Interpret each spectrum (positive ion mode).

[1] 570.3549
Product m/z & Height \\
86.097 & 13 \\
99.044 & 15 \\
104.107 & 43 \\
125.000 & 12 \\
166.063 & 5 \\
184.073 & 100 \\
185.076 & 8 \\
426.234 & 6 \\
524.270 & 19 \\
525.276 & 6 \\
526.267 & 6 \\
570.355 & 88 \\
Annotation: Peaks explained: 184.073 C5H15NO4P+, 104.107 C5H14NO+. Level 3: LPC 22:5 | C30H52NO7P | [M+H]+. RT = 10.3 min

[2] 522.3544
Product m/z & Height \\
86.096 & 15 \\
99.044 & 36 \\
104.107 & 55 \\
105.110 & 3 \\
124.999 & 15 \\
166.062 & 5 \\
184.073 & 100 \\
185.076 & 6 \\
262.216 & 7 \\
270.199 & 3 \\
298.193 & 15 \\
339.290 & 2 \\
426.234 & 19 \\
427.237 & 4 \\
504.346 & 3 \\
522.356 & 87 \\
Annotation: Main product ions: 184.073 C5H15NO4P+, 104.107 C5H14NO+, 99.044 C5H7O2+, 86.096 C5H12N+. Fragments are those of a lysophosphatidylcholine. Mass fits LPC 18:1, C26H52NO7P, as [M+H]+. RT = 10.3 min

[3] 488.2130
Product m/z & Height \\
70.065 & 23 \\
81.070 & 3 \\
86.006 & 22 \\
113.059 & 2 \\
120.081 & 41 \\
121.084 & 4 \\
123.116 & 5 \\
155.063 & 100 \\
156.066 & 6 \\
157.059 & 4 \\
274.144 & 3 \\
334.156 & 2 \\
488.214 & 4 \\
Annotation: Peaks explained: 123.116 C9H15+, 120.081 C8H10N+, 86.006 C3H4NS+, 70.065 C4H8N+. Tentative composition C26H35ClN3O2S+. RT = 10.4 min

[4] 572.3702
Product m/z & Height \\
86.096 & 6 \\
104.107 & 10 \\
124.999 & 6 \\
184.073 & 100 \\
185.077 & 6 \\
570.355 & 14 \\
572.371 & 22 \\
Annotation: Level 3: LPC 22:4 | C30H54NO7P | [M+H]+. The chain is known only by its carbons and double bonds. RT = 10.4 min

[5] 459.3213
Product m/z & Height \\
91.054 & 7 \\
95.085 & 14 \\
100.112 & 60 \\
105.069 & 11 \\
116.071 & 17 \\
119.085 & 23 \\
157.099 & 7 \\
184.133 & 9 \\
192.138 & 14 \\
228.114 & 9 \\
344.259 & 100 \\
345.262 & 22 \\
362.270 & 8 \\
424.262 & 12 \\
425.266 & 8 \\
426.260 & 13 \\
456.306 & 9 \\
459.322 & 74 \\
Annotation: Main product ions: 344.259 C22H34NO2+, 192.138 C12H18NO+, 119.085 C9H11+, 116.071 C5H10NO2+, 100.112 C6H14N+, 95.085 C7H11+. Ion C27H43N2O4+, likely [M+H]+ of C27H42N2O4; structure open. RT = 10.8 min

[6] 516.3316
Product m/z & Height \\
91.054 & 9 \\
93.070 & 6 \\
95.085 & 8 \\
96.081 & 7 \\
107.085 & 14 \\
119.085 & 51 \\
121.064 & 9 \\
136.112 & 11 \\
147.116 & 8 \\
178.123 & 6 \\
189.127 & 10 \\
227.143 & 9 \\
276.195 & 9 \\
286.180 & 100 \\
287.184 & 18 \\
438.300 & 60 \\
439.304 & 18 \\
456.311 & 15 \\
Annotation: Fragments: 456.311 C28H42NO4+, 438.300 C28H40NO3+, 286.180 C18H24NO2+, 119.085 C9H11+. Composition C30H46NO6+; not identified further. RT = 11.1 min

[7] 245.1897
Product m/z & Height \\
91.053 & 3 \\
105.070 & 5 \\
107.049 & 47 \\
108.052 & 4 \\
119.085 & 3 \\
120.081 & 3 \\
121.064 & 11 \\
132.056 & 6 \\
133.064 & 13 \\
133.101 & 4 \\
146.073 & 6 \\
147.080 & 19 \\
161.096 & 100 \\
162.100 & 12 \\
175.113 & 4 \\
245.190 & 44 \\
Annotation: Composition C17H25O+; not identified further. RT = 11.3 min

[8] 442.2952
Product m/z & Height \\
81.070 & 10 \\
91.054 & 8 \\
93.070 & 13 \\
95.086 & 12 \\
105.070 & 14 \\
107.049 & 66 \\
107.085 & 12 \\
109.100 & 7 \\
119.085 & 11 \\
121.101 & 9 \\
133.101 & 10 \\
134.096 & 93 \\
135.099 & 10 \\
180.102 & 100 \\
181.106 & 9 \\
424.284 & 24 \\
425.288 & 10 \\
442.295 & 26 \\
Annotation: Composition C27H40NO4+; not identified further. RT = 11.3 min

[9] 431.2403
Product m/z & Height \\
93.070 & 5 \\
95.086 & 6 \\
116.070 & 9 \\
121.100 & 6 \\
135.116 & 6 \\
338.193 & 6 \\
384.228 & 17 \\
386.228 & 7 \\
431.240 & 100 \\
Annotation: Ion C23H36NaO6+, likely [M+Na]+ of C23H36O6; structure open. Another ion of the same compound would help confirm this. RT = 11.5 min

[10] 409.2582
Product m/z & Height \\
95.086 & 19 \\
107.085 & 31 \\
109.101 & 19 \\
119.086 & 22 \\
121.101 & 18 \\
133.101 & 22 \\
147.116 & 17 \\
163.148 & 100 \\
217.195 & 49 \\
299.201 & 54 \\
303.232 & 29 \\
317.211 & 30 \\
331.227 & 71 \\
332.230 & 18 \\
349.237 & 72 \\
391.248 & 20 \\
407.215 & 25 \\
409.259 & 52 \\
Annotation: Ion C23H37O6+, likely [M+H]+ of C23H36O6; structure open. RT = 11.6 min

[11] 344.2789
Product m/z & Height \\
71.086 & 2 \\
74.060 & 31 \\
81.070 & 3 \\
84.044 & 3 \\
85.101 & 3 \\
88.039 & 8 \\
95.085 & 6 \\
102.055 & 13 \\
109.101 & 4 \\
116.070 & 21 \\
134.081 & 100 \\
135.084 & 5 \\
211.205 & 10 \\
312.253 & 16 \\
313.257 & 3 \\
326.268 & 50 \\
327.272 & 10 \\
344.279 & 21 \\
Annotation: Level 3: related to the [M+H]+ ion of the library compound, CCCCCCCCCCCCCC(=O)NC(CCO)C(=O)O, with +CH2 (+14.0157 Da). Ion C19H38NO4+, neutral C19H37NO4. Likely change: one more CH2 (methylated form or homolog). Treat the relationship as a lead only. RT = 11.6 min

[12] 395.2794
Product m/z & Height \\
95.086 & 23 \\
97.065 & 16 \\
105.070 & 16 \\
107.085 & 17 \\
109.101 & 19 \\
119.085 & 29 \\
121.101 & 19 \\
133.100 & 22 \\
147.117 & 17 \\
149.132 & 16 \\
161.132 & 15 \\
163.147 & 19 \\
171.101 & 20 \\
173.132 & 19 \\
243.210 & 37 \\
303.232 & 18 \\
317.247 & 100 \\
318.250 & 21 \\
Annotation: Ion C23H39O5+, likely [M+H]+ of C23H38O5; structure open. RT = 12.0 min

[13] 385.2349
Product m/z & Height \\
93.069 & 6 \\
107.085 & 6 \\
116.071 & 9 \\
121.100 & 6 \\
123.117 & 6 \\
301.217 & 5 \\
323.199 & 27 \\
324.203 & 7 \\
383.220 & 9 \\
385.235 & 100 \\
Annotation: Fragment formulas: 123.117 C9H15+, 107.085 C8H11+, 93.069 C7H9+. Ion C22H34NaO4+, likely [M+Na]+ of C22H34O4; structure open. RT = 12.0 min

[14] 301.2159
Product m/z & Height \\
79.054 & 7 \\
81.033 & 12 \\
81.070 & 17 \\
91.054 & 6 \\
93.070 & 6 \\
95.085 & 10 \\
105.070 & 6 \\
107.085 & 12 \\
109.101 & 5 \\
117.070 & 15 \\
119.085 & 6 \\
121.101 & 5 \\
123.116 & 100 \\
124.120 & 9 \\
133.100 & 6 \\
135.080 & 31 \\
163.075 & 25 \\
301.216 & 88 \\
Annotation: Composition C20H29O2+; not identified further. RT = 12.1 min

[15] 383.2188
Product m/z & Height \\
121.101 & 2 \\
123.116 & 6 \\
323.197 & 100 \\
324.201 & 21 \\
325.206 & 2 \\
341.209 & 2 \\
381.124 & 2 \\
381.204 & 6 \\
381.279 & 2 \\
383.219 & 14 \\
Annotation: Assigned ions: 323.197 C20H28NaO2+, 123.116 C9H15+. Composition C22H32NaO4+; not identified further. RT = 12.1 min

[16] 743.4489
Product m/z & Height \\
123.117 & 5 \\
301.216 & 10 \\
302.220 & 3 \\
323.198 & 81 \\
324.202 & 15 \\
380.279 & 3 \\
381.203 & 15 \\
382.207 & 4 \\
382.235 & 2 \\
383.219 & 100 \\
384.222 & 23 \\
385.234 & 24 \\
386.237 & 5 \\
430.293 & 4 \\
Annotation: Composition C44H64NaO8+; not identified further. RT = 12.1 min

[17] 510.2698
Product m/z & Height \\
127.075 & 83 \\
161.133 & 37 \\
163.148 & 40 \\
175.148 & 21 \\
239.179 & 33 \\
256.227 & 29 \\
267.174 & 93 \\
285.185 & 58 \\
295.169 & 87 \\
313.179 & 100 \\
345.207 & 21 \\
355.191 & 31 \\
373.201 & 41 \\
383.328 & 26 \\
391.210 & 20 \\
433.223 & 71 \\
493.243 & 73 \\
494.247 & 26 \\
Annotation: Composition C26H40NO9+; not identified further. RT = 12.3 min

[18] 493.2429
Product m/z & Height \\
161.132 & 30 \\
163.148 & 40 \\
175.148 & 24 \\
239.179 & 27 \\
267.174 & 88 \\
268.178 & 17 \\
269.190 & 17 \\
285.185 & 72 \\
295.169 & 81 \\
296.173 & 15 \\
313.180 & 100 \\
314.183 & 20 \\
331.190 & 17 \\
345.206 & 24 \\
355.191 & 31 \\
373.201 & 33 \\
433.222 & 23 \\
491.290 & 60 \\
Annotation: Ion C26H37O9+, likely [M+H]+ of C26H36O9; structure open. RT = 12.3 min

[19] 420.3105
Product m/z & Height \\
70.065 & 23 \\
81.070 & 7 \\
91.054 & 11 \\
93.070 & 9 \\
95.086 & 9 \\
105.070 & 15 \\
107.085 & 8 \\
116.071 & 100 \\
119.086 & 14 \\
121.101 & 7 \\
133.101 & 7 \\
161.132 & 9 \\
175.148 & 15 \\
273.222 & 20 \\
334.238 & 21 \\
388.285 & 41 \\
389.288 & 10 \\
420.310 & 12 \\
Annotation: Ion C25H42NO4+, likely [M+H]+ of C25H41NO4; structure open. RT = 12.4 min

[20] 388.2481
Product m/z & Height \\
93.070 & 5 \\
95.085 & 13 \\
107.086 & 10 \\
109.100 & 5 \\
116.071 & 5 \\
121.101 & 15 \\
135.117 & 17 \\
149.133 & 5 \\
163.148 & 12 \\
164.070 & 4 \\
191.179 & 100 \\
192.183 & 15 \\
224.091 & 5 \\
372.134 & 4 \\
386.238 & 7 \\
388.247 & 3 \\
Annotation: Composition C23H34NO4+; not identified further. RT = 12.4 min

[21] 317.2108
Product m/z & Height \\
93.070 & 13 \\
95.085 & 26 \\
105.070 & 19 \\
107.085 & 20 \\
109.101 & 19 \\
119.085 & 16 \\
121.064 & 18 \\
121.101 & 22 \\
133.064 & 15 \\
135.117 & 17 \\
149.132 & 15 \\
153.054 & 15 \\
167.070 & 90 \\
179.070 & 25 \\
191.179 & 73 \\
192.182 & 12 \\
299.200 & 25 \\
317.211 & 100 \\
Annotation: Composition C20H29O3+; not identified further. RT = 12.5 min

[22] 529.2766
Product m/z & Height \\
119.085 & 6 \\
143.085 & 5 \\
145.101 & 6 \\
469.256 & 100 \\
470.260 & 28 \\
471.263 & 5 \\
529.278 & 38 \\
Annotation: Ion C28H42NaO8+, likely [M+Na]+ of C28H42O8; structure open. RT = 12.7 min

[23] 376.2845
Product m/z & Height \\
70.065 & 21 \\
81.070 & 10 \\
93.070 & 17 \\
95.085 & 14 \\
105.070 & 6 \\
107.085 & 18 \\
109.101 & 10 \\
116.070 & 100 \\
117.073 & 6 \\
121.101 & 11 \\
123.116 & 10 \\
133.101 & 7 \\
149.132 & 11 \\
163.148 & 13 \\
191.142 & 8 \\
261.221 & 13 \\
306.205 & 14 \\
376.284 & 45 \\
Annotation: Assigned ions: 116.070 C5H10NO2+, 107.085 C8H11+, 93.070 C7H9+, 70.065 C4H8N+. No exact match. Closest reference: FA 18:3 amide of leucine ([M+H]+ 392.3159), shifted by -16.0313 (-CH4). So [M+H]+ of C23H37NO3. The formula is firmer than the structure. RT = 12.8 min

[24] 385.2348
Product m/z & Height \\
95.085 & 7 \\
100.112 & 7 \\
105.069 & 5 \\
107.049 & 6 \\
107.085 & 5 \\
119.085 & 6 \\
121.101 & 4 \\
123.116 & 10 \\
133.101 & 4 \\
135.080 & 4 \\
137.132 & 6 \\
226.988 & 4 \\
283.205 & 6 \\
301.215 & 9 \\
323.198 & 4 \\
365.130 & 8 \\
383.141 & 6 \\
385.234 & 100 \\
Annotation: Peaks explained: 123.116 C9H15+, 119.085 C9H11+, 107.049 C7H7O+, 95.085 C7H11+. Ion C22H34NaO4+, likely [M+Na]+ of C22H34O4; structure open. RT = 12.9 min

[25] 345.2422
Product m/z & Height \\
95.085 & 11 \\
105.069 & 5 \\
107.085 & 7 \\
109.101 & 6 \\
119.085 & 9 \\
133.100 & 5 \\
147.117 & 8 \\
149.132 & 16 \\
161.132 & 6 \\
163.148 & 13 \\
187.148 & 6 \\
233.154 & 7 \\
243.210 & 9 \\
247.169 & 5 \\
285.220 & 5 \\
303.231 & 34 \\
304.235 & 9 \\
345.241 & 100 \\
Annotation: Peaks explained: 303.231 C20H31O2+, 163.148 C12H19+, 149.132 C11H17+. Composition C22H33O3+; not identified further. RT = 12.9 min

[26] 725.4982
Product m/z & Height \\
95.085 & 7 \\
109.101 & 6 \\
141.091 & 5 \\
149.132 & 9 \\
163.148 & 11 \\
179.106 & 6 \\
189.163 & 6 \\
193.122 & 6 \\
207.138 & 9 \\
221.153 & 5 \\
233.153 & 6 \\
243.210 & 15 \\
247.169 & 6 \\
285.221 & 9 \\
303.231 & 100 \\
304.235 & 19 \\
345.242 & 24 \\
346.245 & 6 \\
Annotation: Fragment formulas: 345.242 C22H33O3+, 303.231 C20H31O2+, 243.210 C18H27+, 163.148 C12H19+. Composition C44H69O8+; not identified further. RT = 12.9 min

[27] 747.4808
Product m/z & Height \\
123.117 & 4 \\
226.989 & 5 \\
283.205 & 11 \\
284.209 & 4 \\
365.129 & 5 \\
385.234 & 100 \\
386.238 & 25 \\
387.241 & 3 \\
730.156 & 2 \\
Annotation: Composition C44H68NaO8+; not identified further. RT = 12.9 min

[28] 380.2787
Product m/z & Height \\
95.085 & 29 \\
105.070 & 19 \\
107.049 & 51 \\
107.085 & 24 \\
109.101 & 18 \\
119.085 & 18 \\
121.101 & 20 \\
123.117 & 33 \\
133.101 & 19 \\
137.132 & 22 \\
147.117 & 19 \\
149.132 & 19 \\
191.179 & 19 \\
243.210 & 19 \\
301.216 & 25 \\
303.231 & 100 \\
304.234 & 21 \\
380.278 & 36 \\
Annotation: Ion C22H38NO4+, likely [M+NH4]+ of C22H34O4; structure open. RT = 12.9 min

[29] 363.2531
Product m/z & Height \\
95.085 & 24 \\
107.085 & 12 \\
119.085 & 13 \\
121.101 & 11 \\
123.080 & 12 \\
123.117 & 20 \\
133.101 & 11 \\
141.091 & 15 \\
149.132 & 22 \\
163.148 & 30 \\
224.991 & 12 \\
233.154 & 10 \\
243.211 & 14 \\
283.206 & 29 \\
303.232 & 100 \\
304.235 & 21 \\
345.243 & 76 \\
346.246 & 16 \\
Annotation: Composition C22H35O4+; not identified further. RT = 13.0 min

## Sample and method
Sample origin: Dendrilla (sponge)
Preparation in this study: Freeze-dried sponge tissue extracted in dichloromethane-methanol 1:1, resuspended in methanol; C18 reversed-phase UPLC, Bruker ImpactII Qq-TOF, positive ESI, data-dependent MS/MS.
Extract: dichloromethane-methanol (1:1)
Setting: Solomon Islands
Method: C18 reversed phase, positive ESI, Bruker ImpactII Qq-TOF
Material: frozen sponge tissue
Data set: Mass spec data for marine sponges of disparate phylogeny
